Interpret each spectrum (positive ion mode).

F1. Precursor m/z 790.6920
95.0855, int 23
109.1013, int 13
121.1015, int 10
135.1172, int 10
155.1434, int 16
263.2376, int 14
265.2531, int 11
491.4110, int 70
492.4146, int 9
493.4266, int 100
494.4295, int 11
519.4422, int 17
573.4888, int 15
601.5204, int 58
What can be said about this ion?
triacylglycerol; TG 46:3; C49H88O6; [M+NH4]+. Elutes at 26.1 min.
Peaks: 95.0855 C7H11+; 109.1013 C8H13+; 121.1015 C9H13+; 135.1172 C10H15+; 155.1434 C10H19O+; 263.2376 C18H31O+; 265.2531 C18H33O+; 491.4110 C31H55O4+; 493.4266 C31H57O4+; 519.4422 C33H59O4+; 573.4888 C37H65O4+; 601.5204 C39H69O4+

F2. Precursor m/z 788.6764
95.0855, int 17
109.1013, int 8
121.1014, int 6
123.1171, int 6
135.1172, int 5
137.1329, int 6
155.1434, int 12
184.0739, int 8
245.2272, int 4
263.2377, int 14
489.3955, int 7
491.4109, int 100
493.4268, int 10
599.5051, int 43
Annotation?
triacylglycerol; TG 46:4; C49H86O6; [M+NH4]+. Elutes at 25.6 min.
Peaks: 95.0855 C7H11+; 109.1013 C8H13+; 121.1014 C9H13+; 123.1171 C9H15+; 135.1172 C10H15+; 137.1329 C10H17+; 155.1434 C10H19O+; 245.2272 C18H29+; 263.2377 C18H31O+; 489.3955 C31H53O4+; 491.4109 C31H55O4+; 493.4268 C31H57O4+; 599.5051 C39H67O4+

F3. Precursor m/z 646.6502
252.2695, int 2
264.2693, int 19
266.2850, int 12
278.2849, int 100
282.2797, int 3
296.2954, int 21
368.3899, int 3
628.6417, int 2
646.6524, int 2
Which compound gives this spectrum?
Ion formula C43H84NO2+; adduct and structure open. Elutes at 25.5 min.
Peaks: 264.2693 C18H34N+; 266.2850 C18H36N+; 278.2849 C19H36N+; 296.2954 C19H38NO+; 646.6524 C43H84NO2+ precursor

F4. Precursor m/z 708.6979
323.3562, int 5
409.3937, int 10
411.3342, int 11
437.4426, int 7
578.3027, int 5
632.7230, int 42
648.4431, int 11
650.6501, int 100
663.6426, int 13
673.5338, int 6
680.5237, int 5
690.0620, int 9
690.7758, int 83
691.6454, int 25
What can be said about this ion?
Unassigned. Elutes at 25.3 min.

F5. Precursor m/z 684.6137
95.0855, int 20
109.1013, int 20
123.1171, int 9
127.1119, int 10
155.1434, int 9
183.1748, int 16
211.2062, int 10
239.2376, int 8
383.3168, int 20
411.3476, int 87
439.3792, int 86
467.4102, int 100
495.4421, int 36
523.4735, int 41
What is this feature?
Level 3: TG 38:0 | C41H78O6 | [M+NH4]+. Only the total of carbons and double bonds is known. Elutes at 25.3 min.
Peaks: 95.0855 C7H11+; 109.1013 C8H13+; 123.1171 C9H15+; 127.1119 C8H15O+; 155.1434 C10H19O+; 183.1748 C12H23O+; 211.2062 C14H27O+; 239.2376 C16H31O+; 383.3168 C23H43O4+; 411.3476 C25H47O4+; 439.3792 C27H51O4+; 467.4102 C29H55O4+; 495.4421 C31H59O4+; 523.4735 C33H63O4+

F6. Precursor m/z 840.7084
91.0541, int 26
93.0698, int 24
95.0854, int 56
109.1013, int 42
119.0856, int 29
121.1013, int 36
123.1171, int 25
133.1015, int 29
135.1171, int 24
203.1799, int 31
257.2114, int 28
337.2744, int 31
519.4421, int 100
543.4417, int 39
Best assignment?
Level 3: TG 50:6 | C53H90O6 | [M+NH4]+. Only the total of carbons and double bonds is known. Elutes at 26.1 min.
Peaks: 91.0541 C7H7+; 93.0698 C7H9+; 95.0854 C7H11+; 109.1013 C8H13+; 119.0856 C9H11+; 121.1013 C9H13+; 123.1171 C9H15+; 133.1015 C10H13+; 135.1171 C10H15+; 203.1799 C15H23+; 257.2114 C15H29O3+; 337.2744 C21H37O3+; 519.4421 C33H59O4+; 543.4417 C35H59O4+

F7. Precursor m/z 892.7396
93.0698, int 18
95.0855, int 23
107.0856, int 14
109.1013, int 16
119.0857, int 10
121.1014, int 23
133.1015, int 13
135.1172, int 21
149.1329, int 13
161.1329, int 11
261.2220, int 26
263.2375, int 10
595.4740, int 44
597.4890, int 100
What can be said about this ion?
Lipid: TG 54:8 (C57H94O6, [M+NH4]+). Only the total of carbons and double bonds is known. Elutes at 26.0 min.
Peaks: 93.0698 C7H9+; 95.0855 C7H11+; 107.0856 C8H11+; 109.1013 C8H13+; 119.0857 C9H11+; 121.1014 C9H13+; 133.1015 C10H13+; 135.1172 C10H15+; 149.1329 C11H17+; 161.1329 C12H17+; 261.2220 C18H29O+; 263.2375 C18H31O+; 595.4740 C39H63O4+; 597.4890 C39H65O4+

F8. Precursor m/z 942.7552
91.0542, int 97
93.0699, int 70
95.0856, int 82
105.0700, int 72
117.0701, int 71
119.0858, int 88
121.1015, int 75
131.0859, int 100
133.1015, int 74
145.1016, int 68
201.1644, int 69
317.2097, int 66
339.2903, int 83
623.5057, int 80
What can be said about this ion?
Lipid: TG 58:11 (C61H96O6, [M+NH4]+). Sum composition; the individual chains are not resolved. Elutes at 26.2 min.
Peaks: 91.0542 C7H7+; 93.0699 C7H9+; 95.0856 C7H11+; 105.0700 C8H9+; 117.0701 C9H9+; 119.0858 C9H11+; 121.1015 C9H13+; 131.0859 C10H11+; 133.1015 C10H13+; 145.1016 C11H13+; 201.1644 C15H21+; 339.2903 C21H39O3+; 623.5057 C41H67O4+

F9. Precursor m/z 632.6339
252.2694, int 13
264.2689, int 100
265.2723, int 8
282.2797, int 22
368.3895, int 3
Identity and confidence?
[M+H-H2O]+ of Cer 18:1;O2/24:0, C42H83NO3 (rule-based lipid annotation). Double-bond positions are not determined. Elutes at 25.3 min.
Peaks: 252.2694 C17H34N+; 264.2689 C18H34N+; 282.2797 C18H36NO+

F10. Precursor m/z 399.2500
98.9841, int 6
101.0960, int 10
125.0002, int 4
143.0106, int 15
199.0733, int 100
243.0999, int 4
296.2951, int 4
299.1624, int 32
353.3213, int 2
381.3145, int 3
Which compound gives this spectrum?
[M+H]+, C18H39O7P, CCCCOCCOP(=O)(OCCOCCCC)OCCOCCCC, Tri(butoxyethyl)phosphate [level 2]. Class: Organic acids and derivatives / Organic phosphoric acids and derivatives. Elutes at 25.4 min.
Peaks: 98.9841 H4O4P+; 101.0960 C6H13O+ (piece *CCOCCCC); 125.0002 C2H6O4P+; 143.0106 C2H8O5P+; 199.0733 C6H16O5P+; 243.0999 C8H20O6P+; 299.1624 C12H28O6P+ (piece *OP(=O)(OCCOCCCC)OCCOCCCC)

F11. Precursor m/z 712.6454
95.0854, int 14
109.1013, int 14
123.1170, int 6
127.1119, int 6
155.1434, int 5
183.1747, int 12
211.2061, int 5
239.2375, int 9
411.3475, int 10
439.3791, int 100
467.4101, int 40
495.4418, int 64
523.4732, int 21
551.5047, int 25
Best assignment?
[M+NH4]+ of TG 40:0, C43H82O6 (rule-based lipid annotation). Sum composition; the individual chains are not resolved. Elutes at 26.0 min.
Peaks: 95.0854 C7H11+; 109.1013 C8H13+; 123.1170 C9H15+; 127.1119 C8H15O+; 155.1434 C10H19O+; 183.1747 C12H23O+; 211.2061 C14H27O+; 239.2375 C16H31O+; 411.3475 C25H47O4+; 439.3791 C27H51O4+; 467.4101 C29H55O4+; 495.4418 C31H59O4+; 523.4732 C33H63O4+; 551.5047 C35H67O4+

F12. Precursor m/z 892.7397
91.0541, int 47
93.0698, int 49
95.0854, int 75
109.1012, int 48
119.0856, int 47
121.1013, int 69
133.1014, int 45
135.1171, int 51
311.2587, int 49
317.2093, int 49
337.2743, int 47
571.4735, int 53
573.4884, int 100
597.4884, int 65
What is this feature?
[M+NH4]+ of TG 54:8, C57H94O6 (rule-based lipid annotation). Only the total of carbons and double bonds is known. Elutes at 26.2 min.
Peaks: 91.0541 C7H7+; 93.0698 C7H9+; 95.0854 C7H11+; 109.1012 C8H13+; 119.0856 C9H11+; 121.1013 C9H13+; 133.1014 C10H13+; 135.1171 C10H15+; 311.2587 C19H35O3+; 337.2743 C21H37O3+; 571.4735 C37H63O4+; 573.4884 C37H65O4+; 597.4884 C39H65O4+

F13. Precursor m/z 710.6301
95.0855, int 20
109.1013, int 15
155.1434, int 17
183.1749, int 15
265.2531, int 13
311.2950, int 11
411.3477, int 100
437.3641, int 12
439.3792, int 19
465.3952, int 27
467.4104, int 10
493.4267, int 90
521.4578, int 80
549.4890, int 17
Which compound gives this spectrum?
triacylglycerol; TG 40:1; C43H80O6; [M+NH4]+. Sum composition; the individual chains are not resolved. Elutes at 25.3 min.
Peaks: 95.0855 C7H11+; 109.1013 C8H13+; 155.1434 C10H19O+; 183.1749 C12H23O+; 265.2531 C18H33O+; 311.2950 C20H39O2+; 411.3477 C25H47O4+; 437.3641 C27H49O4+; 439.3792 C27H51O4+; 465.3952 C29H53O4+; 467.4104 C29H55O4+; 493.4267 C31H57O4+; 521.4578 C33H61O4+; 549.4890 C35H65O4+

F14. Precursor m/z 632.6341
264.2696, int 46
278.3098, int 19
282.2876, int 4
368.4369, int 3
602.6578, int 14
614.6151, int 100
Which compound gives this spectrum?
Cer 18:1;O2/24:0, C42H83NO3, [M+H-H2O]+; ceramide by its class-specific fragments. Double-bond positions are not determined. Elutes at 25.2 min.
Peaks: 264.2696 C18H34N+

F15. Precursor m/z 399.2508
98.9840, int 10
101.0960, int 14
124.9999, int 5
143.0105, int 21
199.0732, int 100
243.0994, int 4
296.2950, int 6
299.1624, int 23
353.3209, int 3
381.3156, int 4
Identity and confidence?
Formula C18H39O7P, ion [M+H]+. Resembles Tri(butoxyethyl)phosphate (C(COCCCC)OP(=O)(OCCOCCCC)OCCOCCCC) but not peak for peak; possibly an isomer. Elutes at 25.6 min.
Peaks: 98.9840 H4O4P+; 101.0960 C6H13O+; 124.9999 C2H6O4P+; 143.0105 C2H8O5P+; 199.0732 C6H16O5P+; 243.0994 C8H20O6P+; 299.1624 C12H28O6P+

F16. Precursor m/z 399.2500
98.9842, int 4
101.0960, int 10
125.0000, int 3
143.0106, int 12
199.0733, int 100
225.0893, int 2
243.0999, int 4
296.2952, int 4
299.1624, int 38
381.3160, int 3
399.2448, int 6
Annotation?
Tri(butoxyethyl)phosphate, C18H39O7P, [M+H]+, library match (level 2). SMILES CCCCOCCOP(=O)(OCCOCCCC)OCCOCCCC. Elutes at 25.9 min.
Peaks: 98.9842 H4O4P+; 101.0960 C6H13O+ (piece *CCOCCCC); 125.0000 C2H6O4P+; 143.0106 C2H8O5P+; 199.0733 C6H16O5P+; 225.0893 C8H18O5P+; 243.0999 C8H20O6P+; 299.1624 C12H28O6P+ (piece *OP(=O)(OCCOCCCC)OCCOCCCC)

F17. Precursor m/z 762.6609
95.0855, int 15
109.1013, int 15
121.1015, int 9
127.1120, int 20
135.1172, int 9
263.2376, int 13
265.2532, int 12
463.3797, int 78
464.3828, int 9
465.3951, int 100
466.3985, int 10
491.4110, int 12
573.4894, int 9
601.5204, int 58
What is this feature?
triacylglycerol; TG 44:3; C47H84O6; [M+NH4]+. Elutes at 25.5 min.
Peaks: 95.0855 C7H11+; 109.1013 C8H13+; 121.1015 C9H13+; 127.1120 C8H15O+; 135.1172 C10H15+; 263.2376 C18H31O+; 265.2532 C18H33O+; 463.3797 C29H51O4+; 465.3951 C29H53O4+; 491.4110 C31H55O4+; 573.4894 C37H65O4+; 601.5204 C39H69O4+

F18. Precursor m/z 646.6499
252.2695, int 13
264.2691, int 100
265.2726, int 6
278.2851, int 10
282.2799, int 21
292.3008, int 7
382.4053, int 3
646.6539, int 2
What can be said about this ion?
Ion formula C43H84NO2+; adduct and structure open. Class: Sphingolipids. Elutes at 25.7 min.
Peaks: 252.2695 C17H34N+; 264.2691 C18H34N+; 278.2851 C19H36N+; 282.2799 C18H36NO+; 292.3008 C20H38N+; 646.6539 C43H84NO2+ precursor

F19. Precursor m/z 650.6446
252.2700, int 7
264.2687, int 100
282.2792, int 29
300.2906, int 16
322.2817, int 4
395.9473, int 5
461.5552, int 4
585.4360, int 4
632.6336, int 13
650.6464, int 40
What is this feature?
Cer 18:1;O2/24:0, C42H83NO3, [M+H]+; ceramide by its class-specific fragments. Elutes at 25.3 min.
Peaks: 252.2700 C17H34N+; 264.2687 C18H34N+; 282.2792 C18H36NO+; 300.2906 C18H38NO2+; 632.6336 C42H82NO2+ loss of H2O; 650.6464 C42H84NO3+ precursor

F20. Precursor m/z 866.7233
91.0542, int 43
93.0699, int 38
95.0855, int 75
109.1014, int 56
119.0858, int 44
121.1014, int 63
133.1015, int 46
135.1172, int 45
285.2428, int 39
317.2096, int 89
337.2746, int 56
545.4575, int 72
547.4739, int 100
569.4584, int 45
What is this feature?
Level 3: TG 52:7 | C55H92O6 | [M+NH4]+. Elutes at 26.2 min.
Peaks: 91.0542 C7H7+; 93.0699 C7H9+; 95.0855 C7H11+; 109.1014 C8H13+; 119.0858 C9H11+; 121.1014 C9H13+; 133.1015 C10H13+; 135.1172 C10H15+; 285.2428 C17H33O3+; 337.2746 C21H37O3+; 545.4575 C35H61O4+; 547.4739 C35H63O4+; 569.4584 C37H61O4+

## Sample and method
Mass spectrometer: LTQ Velos ETD
Study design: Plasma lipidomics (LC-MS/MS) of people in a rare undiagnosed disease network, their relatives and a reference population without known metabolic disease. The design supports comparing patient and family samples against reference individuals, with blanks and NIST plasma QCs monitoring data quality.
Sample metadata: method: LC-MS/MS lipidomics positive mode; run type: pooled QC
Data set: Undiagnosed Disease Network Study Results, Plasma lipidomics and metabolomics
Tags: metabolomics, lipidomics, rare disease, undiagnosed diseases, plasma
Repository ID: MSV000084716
